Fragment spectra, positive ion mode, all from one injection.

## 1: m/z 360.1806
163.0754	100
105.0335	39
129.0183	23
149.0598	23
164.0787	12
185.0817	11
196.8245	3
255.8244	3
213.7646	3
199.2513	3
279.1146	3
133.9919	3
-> Likely formula C20H22O5 ([M+NH4]+, ion C20H26NO5+). Class: Benzene and substituted derivatives. tR 35 s.
Candidates for C20H22O5 [M+NH4]+, with the chance of each: 0.30 Di(propylene glycol) dibenzoate, CC(COCC(C)OC(=O)c1ccccc1)OC(=O)c1ccccc1; 0.14 2-(2-benzoyloxypropoxy)propyl benzoate, CC(COC(=O)c1ccccc1)OCC(C)OC(=O)c1ccccc1; 0.08 3-(3-benzoyloxypropoxy)propyl benzoate, O=C(OCCCOCCCOC(=O)c1ccccc1)c1ccccc1; 0.07 2-(1-benzoyloxypropan-2-yloxy)propyl benzoate, CC(COC(=O)c1ccccc1)OC(C)COC(=O)c1ccccc1; 0.41 not listed

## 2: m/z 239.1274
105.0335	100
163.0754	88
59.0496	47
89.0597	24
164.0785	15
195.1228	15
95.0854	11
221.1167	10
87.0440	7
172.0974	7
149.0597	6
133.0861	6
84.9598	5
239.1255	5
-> Likely formula C13H18O4 ([M+H]+, ion C13H19O4+). tR 38 s.
Candidates for C13H18O4 [M+H]+, with the chance of each: 0.14 2-[2-(2-methoxyethoxy)ethoxy]-1-phenylethanone, COCCOCCOCC(=O)c1ccccc1; 0.09 1-(2-hydroxypropoxy)propan-2-yl benzoate, CC(O)COCC(C)OC(=O)c1ccccc1; 0.77 not listed

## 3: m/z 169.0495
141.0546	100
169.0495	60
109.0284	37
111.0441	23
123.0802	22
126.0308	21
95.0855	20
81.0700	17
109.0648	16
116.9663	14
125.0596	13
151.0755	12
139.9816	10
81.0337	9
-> Composition C8H9O4+; not identified further. tR 39 s.

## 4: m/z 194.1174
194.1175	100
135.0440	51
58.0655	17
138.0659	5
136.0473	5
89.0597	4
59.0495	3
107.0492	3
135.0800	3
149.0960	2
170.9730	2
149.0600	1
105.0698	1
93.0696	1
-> Composition C11H16NO2+; not identified further. tR 43 s.
Candidates for C11H16NO2 [M]+, with the chance of each: 0.15 (4-carboxyphenyl)methyl-trimethylazanium, C[N+](C)(C)Cc1ccc(C(=O)O)cc1; 0.85 not listed

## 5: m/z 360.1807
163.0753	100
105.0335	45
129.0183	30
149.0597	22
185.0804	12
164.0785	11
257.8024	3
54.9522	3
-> Likely formula C20H22O5 ([M+NH4]+, ion C20H26NO5+). Class: Benzene and substituted derivatives. tR 45 s.
Candidates for C20H22O5 [M+NH4]+, with the chance of each: 0.30 Di(propylene glycol) dibenzoate, CC(COCC(C)OC(=O)c1ccccc1)OC(=O)c1ccccc1; 0.14 2-(2-benzoyloxypropoxy)propyl benzoate, CC(COC(=O)c1ccccc1)OCC(C)OC(=O)c1ccccc1; 0.08 3-(3-benzoyloxypropoxy)propyl benzoate, O=C(OCCCOCCCOC(=O)c1ccccc1)c1ccccc1; 0.07 2-(1-benzoyloxypropan-2-yloxy)propyl benzoate, CC(COC(=O)c1ccccc1)OC(C)COC(=O)c1ccccc1; 0.41 not listed

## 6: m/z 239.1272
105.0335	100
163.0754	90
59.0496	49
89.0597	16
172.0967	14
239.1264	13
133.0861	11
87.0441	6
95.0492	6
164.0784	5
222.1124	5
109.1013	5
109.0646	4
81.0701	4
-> Likely formula C13H18O4 ([M+H]+, ion C13H19O4+). tR 48 s.
Candidates for C13H18O4 [M+H]+, with the chance of each: 0.14 2-[2-(2-methoxyethoxy)ethoxy]-1-phenylethanone, COCCOCCOCC(=O)c1ccccc1; 0.09 1-(2-hydroxypropoxy)propan-2-yl benzoate, CC(O)COCC(C)OC(=O)c1ccccc1; 0.77 not listed

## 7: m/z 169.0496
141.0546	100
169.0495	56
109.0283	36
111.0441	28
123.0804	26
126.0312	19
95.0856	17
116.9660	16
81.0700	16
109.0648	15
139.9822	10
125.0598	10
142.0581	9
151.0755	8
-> Likely formula C8H8O4 ([M+H]+, ion C8H9O4+). tR 53 s.
Candidates for C8H8O4 [M+H]+, with the chance of each: 0.17 2,6-Dimethoxyquinone, COC1=CC(=O)C=C(OC)C1=O; 0.10 2,5-Dimethoxy-1,4-benzoquinone, COC1=CC(=O)C(OC)=CC1=O; 0.04 4,5-dimethoxycyclohexa-3,5-diene-1,2-dione, COC1=CC(=O)C(=O)C=C1OC; 0.04 3,5-dimethoxycyclohexa-3,5-diene-1,2-dione, COC1=CC(=O)C(=O)C(OC)=C1; 0.03 2,3-Dimethoxy-1,4-benzoquinone, COC1=C(OC)C(=O)C=CC1=O; 0.62 not listed

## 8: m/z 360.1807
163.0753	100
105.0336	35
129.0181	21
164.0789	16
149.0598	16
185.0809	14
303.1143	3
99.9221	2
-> Main product ions: 163.0753 C10H11O2+, 105.0336 C7H5O+. Likely formula C20H22O5 ([M+NH4]+, ion C20H26NO5+). Class: Benzene and substituted derivatives. tR 55 s.
Candidates for C20H22O5 [M+NH4]+, with the chance of each: 0.30 Di(propylene glycol) dibenzoate, CC(COCC(C)OC(=O)c1ccccc1)OC(=O)c1ccccc1; 0.14 2-(2-benzoyloxypropoxy)propyl benzoate, CC(COC(=O)c1ccccc1)OCC(C)OC(=O)c1ccccc1; 0.08 3-(3-benzoyloxypropoxy)propyl benzoate, O=C(OCCCOCCCOC(=O)c1ccccc1)c1ccccc1; 0.07 2-(1-benzoyloxypropan-2-yloxy)propyl benzoate, CC(COC(=O)c1ccccc1)OC(C)COC(=O)c1ccccc1; 0.41 not listed

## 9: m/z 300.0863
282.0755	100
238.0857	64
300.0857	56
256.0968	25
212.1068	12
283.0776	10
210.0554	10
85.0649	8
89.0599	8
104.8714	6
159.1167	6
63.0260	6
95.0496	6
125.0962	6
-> Assigned ions: 282.0755 C16H12NO4+, 256.0968 C15H14NO3+, 238.0857 C15H12NO2+, 212.1068 C14H14NO+, 210.0554 C13H8NO2+, 95.0496 C6H7O+. Likely formula C16H13NO5 ([M+H]+, ion C16H14NO5+). tR 60 s.

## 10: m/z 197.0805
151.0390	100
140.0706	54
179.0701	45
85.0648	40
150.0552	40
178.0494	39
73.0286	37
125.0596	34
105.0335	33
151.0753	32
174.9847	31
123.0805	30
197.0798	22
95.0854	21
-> Composition C10H13O4+; not identified further. tR 60 s.
Candidates for C10H12O4 [M+H]+, with the chance of each: 0.18 Cantharidin, CC12C(=O)OC(=O)C1(C)C1CCC2O1; 0.82 not listed

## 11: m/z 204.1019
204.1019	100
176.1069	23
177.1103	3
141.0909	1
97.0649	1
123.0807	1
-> Likely formula C12H13NO2 ([M+H]+, ion C12H14NO2+). tR 62 s.

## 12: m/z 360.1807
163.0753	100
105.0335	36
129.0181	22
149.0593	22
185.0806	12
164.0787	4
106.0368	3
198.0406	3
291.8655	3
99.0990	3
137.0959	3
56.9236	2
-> Likely formula C20H22O5 ([M+NH4]+, ion C20H26NO5+). Class: Benzene and substituted derivatives. tR 66 s.
Candidates for C20H22O5 [M+NH4]+, with the chance of each: 0.30 Di(propylene glycol) dibenzoate, CC(COCC(C)OC(=O)c1ccccc1)OC(=O)c1ccccc1; 0.14 2-(2-benzoyloxypropoxy)propyl benzoate, CC(COC(=O)c1ccccc1)OCC(C)OC(=O)c1ccccc1; 0.08 3-(3-benzoyloxypropoxy)propyl benzoate, O=C(OCCCOCCCOC(=O)c1ccccc1)c1ccccc1; 0.07 2-(1-benzoyloxypropan-2-yloxy)propyl benzoate, CC(COC(=O)c1ccccc1)OC(C)COC(=O)c1ccccc1; 0.41 not listed

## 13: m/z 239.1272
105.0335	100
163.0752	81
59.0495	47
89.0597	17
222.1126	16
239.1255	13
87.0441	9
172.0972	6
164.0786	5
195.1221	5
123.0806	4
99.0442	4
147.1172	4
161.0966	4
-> Likely formula C13H18O4 ([M+H]+, ion C13H19O4+). tR 69 s.
Candidates for C13H18O4 [M+H]+, with the chance of each: 0.14 2-[2-(2-methoxyethoxy)ethoxy]-1-phenylethanone, COCCOCCOCC(=O)c1ccccc1; 0.09 1-(2-hydroxypropoxy)propan-2-yl benzoate, CC(O)COCC(C)OC(=O)c1ccccc1; 0.77 not listed

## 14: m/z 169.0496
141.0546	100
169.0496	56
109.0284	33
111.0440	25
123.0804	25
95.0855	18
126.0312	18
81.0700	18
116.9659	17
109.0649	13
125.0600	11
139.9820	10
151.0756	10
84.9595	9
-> Likely formula C8H8O4 ([M+H]+, ion C8H9O4+). tR 76 s.
Candidates for C8H8O4 [M+H]+, with the chance of each: 0.17 2,6-Dimethoxyquinone, COC1=CC(=O)C=C(OC)C1=O; 0.10 2,5-Dimethoxy-1,4-benzoquinone, COC1=CC(=O)C(OC)=CC1=O; 0.04 4,5-dimethoxycyclohexa-3,5-diene-1,2-dione, COC1=CC(=O)C(=O)C=C1OC; 0.04 3,5-dimethoxycyclohexa-3,5-diene-1,2-dione, COC1=CC(=O)C(=O)C(OC)=C1; 0.03 2,3-Dimethoxy-1,4-benzoquinone, COC1=C(OC)C(=O)C=CC1=O; 0.62 not listed

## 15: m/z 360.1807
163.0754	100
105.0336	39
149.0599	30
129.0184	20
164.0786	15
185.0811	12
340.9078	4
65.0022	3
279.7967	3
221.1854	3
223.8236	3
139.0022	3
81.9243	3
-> Fragment formulas: 163.0754 C10H11O2+, 149.0599 C9H9O2+, 129.0184 C5H5O4+, 105.0336 C7H5O+. Likely formula C20H22O5 ([M+NH4]+, ion C20H26NO5+). Class: Benzene and substituted derivatives. tR 76 s.
Candidates for C20H22O5 [M+NH4]+, with the chance of each: 0.30 Di(propylene glycol) dibenzoate, CC(COCC(C)OC(=O)c1ccccc1)OC(=O)c1ccccc1; 0.14 2-(2-benzoyloxypropoxy)propyl benzoate, CC(COC(=O)c1ccccc1)OCC(C)OC(=O)c1ccccc1; 0.08 3-(3-benzoyloxypropoxy)propyl benzoate, O=C(OCCCOCCCOC(=O)c1ccccc1)c1ccccc1; 0.07 2-(1-benzoyloxypropan-2-yloxy)propyl benzoate, CC(COC(=O)c1ccccc1)OC(C)COC(=O)c1ccccc1; 0.41 not listed

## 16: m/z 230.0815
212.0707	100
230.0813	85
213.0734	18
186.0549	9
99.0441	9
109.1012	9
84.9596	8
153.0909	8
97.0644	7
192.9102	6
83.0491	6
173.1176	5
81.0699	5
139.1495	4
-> Likely formula C13H11NO3 ([M+H]+, ion C13H12NO3+). tR 77 s.

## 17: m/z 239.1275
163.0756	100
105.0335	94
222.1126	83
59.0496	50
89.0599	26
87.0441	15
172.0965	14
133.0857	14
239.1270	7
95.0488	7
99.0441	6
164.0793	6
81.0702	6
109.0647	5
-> Fragments: 163.0756 C10H11O2+, 133.0857 C6H13O3+, 105.0335 C7H5O+, 89.0599 C4H9O2+, 87.0441 C4H7O2+, 59.0496 C3H7O+. Likely formula C13H18O4 ([M+H]+, ion C13H19O4+). tR 79 s.
Candidates for C13H18O4 [M+H]+, with the chance of each: 0.14 2-[2-(2-methoxyethoxy)ethoxy]-1-phenylethanone, COCCOCCOCC(=O)c1ccccc1; 0.09 1-(2-hydroxypropoxy)propan-2-yl benzoate, CC(O)COCC(C)OC(=O)c1ccccc1; 0.77 not listed

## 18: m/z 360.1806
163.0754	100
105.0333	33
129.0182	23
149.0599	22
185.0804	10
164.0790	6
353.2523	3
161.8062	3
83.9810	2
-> Assigned ions: 163.0754 C10H11O2+, 129.0182 C5H5O4+, 105.0333 C7H5O+. Likely formula C20H22O5 ([M+NH4]+, ion C20H26NO5+). Class: Benzene and substituted derivatives. tR 86 s.
Candidates for C20H22O5 [M+NH4]+, with the chance of each: 0.30 Di(propylene glycol) dibenzoate, CC(COCC(C)OC(=O)c1ccccc1)OC(=O)c1ccccc1; 0.14 2-(2-benzoyloxypropoxy)propyl benzoate, CC(COC(=O)c1ccccc1)OCC(C)OC(=O)c1ccccc1; 0.08 3-(3-benzoyloxypropoxy)propyl benzoate, O=C(OCCCOCCCOC(=O)c1ccccc1)c1ccccc1; 0.07 2-(1-benzoyloxypropan-2-yloxy)propyl benzoate, CC(COC(=O)c1ccccc1)OC(C)COC(=O)c1ccccc1; 0.41 not listed

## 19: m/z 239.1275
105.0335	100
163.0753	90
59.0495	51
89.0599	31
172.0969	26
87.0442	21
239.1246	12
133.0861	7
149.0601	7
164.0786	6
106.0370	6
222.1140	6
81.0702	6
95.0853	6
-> Likely formula C13H18O4 ([M+H]+, ion C13H19O4+). tR 90 s.
Candidates for C13H18O4 [M+H]+, with the chance of each: 0.14 2-[2-(2-methoxyethoxy)ethoxy]-1-phenylethanone, COCCOCCOCC(=O)c1ccccc1; 0.09 1-(2-hydroxypropoxy)propan-2-yl benzoate, CC(O)COCC(C)OC(=O)c1ccccc1; 0.77 not listed

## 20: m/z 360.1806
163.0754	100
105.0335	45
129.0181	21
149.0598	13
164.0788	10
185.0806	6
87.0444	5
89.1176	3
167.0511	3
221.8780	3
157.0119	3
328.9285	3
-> Likely formula C20H22O5 ([M+NH4]+, ion C20H26NO5+). Class: Benzene and substituted derivatives. tR 97 s.
Candidates for C20H22O5 [M+NH4]+, with the chance of each: 0.30 Di(propylene glycol) dibenzoate, CC(COCC(C)OC(=O)c1ccccc1)OC(=O)c1ccccc1; 0.14 2-(2-benzoyloxypropoxy)propyl benzoate, CC(COC(=O)c1ccccc1)OCC(C)OC(=O)c1ccccc1; 0.08 3-(3-benzoyloxypropoxy)propyl benzoate, O=C(OCCCOCCCOC(=O)c1ccccc1)c1ccccc1; 0.07 2-(1-benzoyloxypropan-2-yloxy)propyl benzoate, CC(COC(=O)c1ccccc1)OC(C)COC(=O)c1ccccc1; 0.41 not listed

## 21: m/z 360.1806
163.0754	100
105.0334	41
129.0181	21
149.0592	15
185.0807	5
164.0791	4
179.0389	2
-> Fragment formulas: 163.0754 C10H11O2+, 149.0592 C9H9O2+, 129.0181 C5H5O4+, 105.0334 C7H5O+. Likely formula C20H22O5 ([M+NH4]+, ion C20H26NO5+). tR 107 s.
Candidates for C20H22O5 [M+NH4]+, with the chance of each: 0.30 Di(propylene glycol) dibenzoate, CC(COCC(C)OC(=O)c1ccccc1)OC(=O)c1ccccc1; 0.14 2-(2-benzoyloxypropoxy)propyl benzoate, CC(COC(=O)c1ccccc1)OCC(C)OC(=O)c1ccccc1; 0.08 3-(3-benzoyloxypropoxy)propyl benzoate, O=C(OCCCOCCCOC(=O)c1ccccc1)c1ccccc1; 0.07 2-(1-benzoyloxypropan-2-yloxy)propyl benzoate, CC(COC(=O)c1ccccc1)OC(C)COC(=O)c1ccccc1; 0.41 not listed

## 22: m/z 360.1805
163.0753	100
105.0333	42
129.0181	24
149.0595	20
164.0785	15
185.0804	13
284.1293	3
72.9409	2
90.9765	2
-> Fragments: 163.0753 C10H11O2+, 105.0333 C7H5O+. Likely formula C20H22O5 ([M+NH4]+, ion C20H26NO5+). Class: Benzene and substituted derivatives. tR 118 s.
Candidates for C20H22O5 [M+NH4]+, with the chance of each: 0.30 Di(propylene glycol) dibenzoate, CC(COCC(C)OC(=O)c1ccccc1)OC(=O)c1ccccc1; 0.14 2-(2-benzoyloxypropoxy)propyl benzoate, CC(COC(=O)c1ccccc1)OCC(C)OC(=O)c1ccccc1; 0.08 3-(3-benzoyloxypropoxy)propyl benzoate, O=C(OCCCOCCCOC(=O)c1ccccc1)c1ccccc1; 0.07 2-(1-benzoyloxypropan-2-yloxy)propyl benzoate, CC(COC(=O)c1ccccc1)OC(C)COC(=O)c1ccccc1; 0.41 not listed

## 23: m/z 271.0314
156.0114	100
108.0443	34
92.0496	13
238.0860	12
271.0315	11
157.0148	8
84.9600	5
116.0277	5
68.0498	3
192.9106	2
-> [M+H]+, C9H10N4O2S2, Cc1nnc(NS(=O)(=O)c2ccc(N)cc2)s1, sulfamethizole [level 2]. tR 121 s.

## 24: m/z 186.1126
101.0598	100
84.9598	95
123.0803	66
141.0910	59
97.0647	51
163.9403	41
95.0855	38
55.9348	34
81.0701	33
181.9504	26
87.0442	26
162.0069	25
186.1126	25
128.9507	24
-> Composition C9H16NO3+; not identified further. This ion alone may not settle the call. tR 121 s.

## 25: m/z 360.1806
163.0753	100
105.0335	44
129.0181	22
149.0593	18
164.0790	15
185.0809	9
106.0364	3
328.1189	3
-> Likely formula C20H22O5 ([M+NH4]+, ion C20H26NO5+). Class: Benzene and substituted derivatives. tR 129 s.
Candidates for C20H22O5 [M+NH4]+, with the chance of each: 0.30 Di(propylene glycol) dibenzoate, CC(COCC(C)OC(=O)c1ccccc1)OC(=O)c1ccccc1; 0.14 2-(2-benzoyloxypropoxy)propyl benzoate, CC(COC(=O)c1ccccc1)OCC(C)OC(=O)c1ccccc1; 0.08 3-(3-benzoyloxypropoxy)propyl benzoate, O=C(OCCCOCCCOC(=O)c1ccccc1)c1ccccc1; 0.07 2-(1-benzoyloxypropan-2-yloxy)propyl benzoate, CC(COC(=O)c1ccccc1)OC(C)COC(=O)c1ccccc1; 0.41 not listed

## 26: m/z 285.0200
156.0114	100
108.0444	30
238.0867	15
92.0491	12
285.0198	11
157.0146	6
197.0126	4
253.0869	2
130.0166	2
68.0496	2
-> Sulfachloropyridazine, C10H9ClN4O2S, [M+H]+, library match (level 2). SMILES Nc1ccc(S(=O)(=O)Nc2ccc(Cl)nn2)cc1 The isomer Sulfaclozine (Nc1ccc(S(=O)(=O)Nc2cncc(Cl)n2)cc1) fits about as well. Class: Benzenoids > Benzene and substituted derivatives. tR 134 s.

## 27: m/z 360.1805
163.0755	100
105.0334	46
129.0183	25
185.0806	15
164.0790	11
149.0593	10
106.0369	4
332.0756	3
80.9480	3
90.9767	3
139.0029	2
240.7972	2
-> Fragments: 185.0806 C9H13O4+, 163.0755 C10H11O2+, 129.0183 C5H5O4+, 105.0334 C7H5O+. Likely formula C20H22O5 ([M+NH4]+, ion C20H26NO5+). tR 139 s.
Candidates for C20H22O5 [M+NH4]+, with the chance of each: 0.30 Di(propylene glycol) dibenzoate, CC(COCC(C)OC(=O)c1ccccc1)OC(=O)c1ccccc1; 0.14 2-(2-benzoyloxypropoxy)propyl benzoate, CC(COC(=O)c1ccccc1)OCC(C)OC(=O)c1ccccc1; 0.08 3-(3-benzoyloxypropoxy)propyl benzoate, O=C(OCCCOCCCOC(=O)c1ccccc1)c1ccccc1; 0.07 2-(1-benzoyloxypropan-2-yloxy)propyl benzoate, CC(COC(=O)c1ccccc1)OC(C)COC(=O)c1ccccc1; 0.41 not listed

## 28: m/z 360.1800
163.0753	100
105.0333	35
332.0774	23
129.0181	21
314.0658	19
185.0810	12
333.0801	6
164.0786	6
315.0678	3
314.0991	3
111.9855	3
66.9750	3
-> Likely formula C20H22O5 ([M+NH4]+, ion C20H26NO5+). Class: Benzene and substituted derivatives. tR 150 s.
Candidates for C20H22O5 [M+NH4]+, with the chance of each: 0.30 Di(propylene glycol) dibenzoate, CC(COCC(C)OC(=O)c1ccccc1)OC(=O)c1ccccc1; 0.14 2-(2-benzoyloxypropoxy)propyl benzoate, CC(COC(=O)c1ccccc1)OCC(C)OC(=O)c1ccccc1; 0.08 3-(3-benzoyloxypropoxy)propyl benzoate, O=C(OCCCOCCCOC(=O)c1ccccc1)c1ccccc1; 0.07 2-(1-benzoyloxypropan-2-yloxy)propyl benzoate, CC(COC(=O)c1ccccc1)OC(C)COC(=O)c1ccccc1; 0.41 not listed

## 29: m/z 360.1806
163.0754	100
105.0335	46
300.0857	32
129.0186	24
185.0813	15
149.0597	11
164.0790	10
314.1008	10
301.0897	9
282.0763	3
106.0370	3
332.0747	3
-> Likely formula C20H22O5 ([M+NH4]+, ion C20H26NO5+). Class: Benzene and substituted derivatives. tR 161 s.
Candidates for C20H22O5 [M+NH4]+, with the chance of each: 0.30 Di(propylene glycol) dibenzoate, CC(COCC(C)OC(=O)c1ccccc1)OC(=O)c1ccccc1; 0.14 2-(2-benzoyloxypropoxy)propyl benzoate, CC(COC(=O)c1ccccc1)OCC(C)OC(=O)c1ccccc1; 0.08 3-(3-benzoyloxypropoxy)propyl benzoate, O=C(OCCCOCCCOC(=O)c1ccccc1)c1ccccc1; 0.07 2-(1-benzoyloxypropan-2-yloxy)propyl benzoate, CC(COC(=O)c1ccccc1)OC(C)COC(=O)c1ccccc1; 0.41 not listed

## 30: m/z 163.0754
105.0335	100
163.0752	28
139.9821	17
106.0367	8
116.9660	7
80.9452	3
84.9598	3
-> Composition C10H11O2+; not identified further. Possibly formed in the source. tR 162 s.

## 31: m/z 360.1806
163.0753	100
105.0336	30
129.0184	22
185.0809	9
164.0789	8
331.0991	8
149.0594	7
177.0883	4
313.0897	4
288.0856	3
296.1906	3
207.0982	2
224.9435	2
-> Likely formula C20H22O5 ([M+NH4]+, ion C20H26NO5+). Class: Benzene and substituted derivatives. tR 171 s.
Candidates for C20H22O5 [M+NH4]+, with the chance of each: 0.30 Di(propylene glycol) dibenzoate, CC(COCC(C)OC(=O)c1ccccc1)OC(=O)c1ccccc1; 0.14 2-(2-benzoyloxypropoxy)propyl benzoate, CC(COC(=O)c1ccccc1)OCC(C)OC(=O)c1ccccc1; 0.08 3-(3-benzoyloxypropoxy)propyl benzoate, O=C(OCCCOCCCOC(=O)c1ccccc1)c1ccccc1; 0.07 2-(1-benzoyloxypropan-2-yloxy)propyl benzoate, CC(COC(=O)c1ccccc1)OC(C)COC(=O)c1ccccc1; 0.41 not listed

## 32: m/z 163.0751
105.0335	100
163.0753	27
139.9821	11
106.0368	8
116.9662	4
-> Composition C10H11O2+; not identified further. Possibly formed in the source. tR 176 s.

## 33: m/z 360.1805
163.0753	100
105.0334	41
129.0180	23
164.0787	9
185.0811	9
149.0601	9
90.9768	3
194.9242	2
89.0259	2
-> Likely formula C20H22O5 ([M+NH4]+, ion C20H26NO5+). Class: Benzene and substituted derivatives. tR 182 s.
Candidates for C20H22O5 [M+NH4]+, with the chance of each: 0.30 Di(propylene glycol) dibenzoate, CC(COCC(C)OC(=O)c1ccccc1)OC(=O)c1ccccc1; 0.14 2-(2-benzoyloxypropoxy)propyl benzoate, CC(COC(=O)c1ccccc1)OCC(C)OC(=O)c1ccccc1; 0.08 3-(3-benzoyloxypropoxy)propyl benzoate, O=C(OCCCOCCCOC(=O)c1ccccc1)c1ccccc1; 0.07 2-(1-benzoyloxypropan-2-yloxy)propyl benzoate, CC(COC(=O)c1ccccc1)OC(C)COC(=O)c1ccccc1; 0.41 not listed

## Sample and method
Organism: Homo sapiens
Instrument: Q Exactive
Method: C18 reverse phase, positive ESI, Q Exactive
Run type: standard
Extract: ethanol-water (9:1)
Tags: SEED, untargeted metabolomics, fecal
Accession: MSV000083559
